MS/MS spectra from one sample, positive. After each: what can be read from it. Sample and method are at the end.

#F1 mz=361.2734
• 98.9678;8
• 105.0372;7
• 107.0926;6
• 113.0325;5
• 133.1038;9
• 135.1190;6
• 137.0999;6
• 145.1080;16
• 147.1162;13 <C11H15+>
• 157.1035;7
• 159.1067;12
• 161.1359;12
• 163.0750;5 <C10H11O2+>
• 163.1142;7
• 164.1577;5
• 169.1041;5
• 171.1146;11
• 184.1328;8
• 185.1351;9
• 197.1342;13 <C15H17+>
• 199.1511;9
• 200.1513;6
• 201.1778;6
• 210.1599;5
• 213.1479;6 <C12H21O3+>
• 213.1716;7
• 225.1682;5
• 227.1591;6
• 253.1942;72
• 254.2033;22
• 255.1969;7
• 257.2100;6 <C15H29O3+>
• 271.2048;100 <C19H27O+>
• 272.1665;5
• 272.2123;24
• 325.2521;7 <C23H33O+>
The ion is C23H37O3+. Likely class: Steroids and steroid derivatives. It comes off at 5.0 min.
Structure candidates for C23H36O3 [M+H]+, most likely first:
COC1OC2CC3C4CC=C5CC(O)CCC5(C)C4CCC3(C)C2C1C: 0.16
CCOCCOC1CCC2(C)C(=CCC3C4CCC(=O)C4(C)CCC32)C1: 0.09
CCOC(C)OC1CCC2(C)C(=CCC3C4CCC(=O)C4(C)CCC32)C1: 0.05
something else: 0.70

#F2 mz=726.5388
• 109.1016;10 <C8H13+>
• 120.9749;9
• 121.1043;6
• 123.0845;6
• 133.1010;9 <C10H13+>
• 146.9895;8
• 147.1017;7 <C7H15O3+>
• 175.1468;9 <C13H19+>
• 180.1869;7
• 184.0741;53 <C5H15NO4P+>
• 186.0772;7
• 203.1833;16
• 204.0778;11 <C8H15NO3P+>
• 245.2289;8
• 263.2345;12
• 279.2675;8 <C19H35O+>
• 305.2899;8
• 330.2859;7
• 337.2110;8
• 337.2745;100 <C21H37O3+>
• 338.2790;34
• 339.2477;8
• 339.2946;8
• 361.2737;18 <C23H37O3+>
• 362.2772;20
• 364.2656;8 <C25H34NO+>
• 365.2594;8
• 390.2797;22
• 439.2145;6
• 473.4081;6
• 542.4802;19
• 543.4995;11
• 544.4869;8
• 585.5270;7 <C39H69O3+>
• 666.4869;10 <C38H69NO6P+>
• 723.4527;6
The ion is C41H77NO7P+. Likely class: Glycerophospholipids. It comes off at 8.5 min.

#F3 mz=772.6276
• 184.0727;4
• 247.2287;2
• 252.2707;17 <C17H34N+>
• 253.2581;4
• 264.1850;6
• 264.2688;100 <C18H34N+>
• 265.2396;3
• 265.2710;23
• 266.2782;8
• 282.2781;20 <C18H36NO+>
• 283.2255;3
• 283.2703;2
• 328.3191;4 <C20H42NO2+>
• 372.1942;3
• 444.2200;3
• 463.2062;3
• 505.4419;2
• 562.5544;5 <C37H72NO2+>
• 563.5622;4
• 574.4620;2
• 574.4990;4
• 574.5466;15
• 575.4545;3
• 575.5482;7
• 576.5719;5 <C38H74NO2+>
• 577.5728;4
• 592.5024;3
• 592.5450;6 <C41H70NO+>
• 593.5629;4 <C42H73O+>
• 754.6221;3
• 755.6179;3
C44H86NO9+; most likely C44H85NO9 as [M+H]+. No structure assigned. It comes off at 9.4 min.

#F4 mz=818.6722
• 125.0107;7
• 146.9913;5
• 184.0716;31
• 185.0567;5
• 191.9993;5
• 226.9550;9
• 252.2711;8
• 253.2796;6
• 264.2707;23 <C18H34N+>
• 265.2531;21 <C18H33O+>
• 282.2323;11
• 282.2792;72 <C18H36NO+>
• 283.2836;25
• 300.2525;11
• 300.2916;43 <C18H38NO2+>
• 301.2895;12
• 318.2969;7
• 356.3162;7
• 356.3526;11 <C22H46NO2+>
• 357.3484;7
• 400.3521;7
• 410.8513;5
• 428.3820;7
• 602.5800;6
• 620.6012;16
• 621.5980;14
• 621.6380;8
• 622.5882;6
• 638.4869;5
• 638.6027;100 <C40H80NO4+>
• 639.5682;13
• 639.6108;24 <C44H79O2+>
• 640.6070;13
• 656.6171;41
• 657.6245;15
• 685.4198;6
Level 3: related to HexCer 34:0;O4, with +C6H12 (+84.0939 Da). That gives C46H91NO10 ([M+H]+). The formula is firmer than the structure. It comes off at 9.7 min.

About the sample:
Source given for the study: animalia
Acquired on: maXis
Preparation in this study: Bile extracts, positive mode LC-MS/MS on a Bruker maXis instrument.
Material: bile
Method: positive mode LC-MS/MS, maXis
Project: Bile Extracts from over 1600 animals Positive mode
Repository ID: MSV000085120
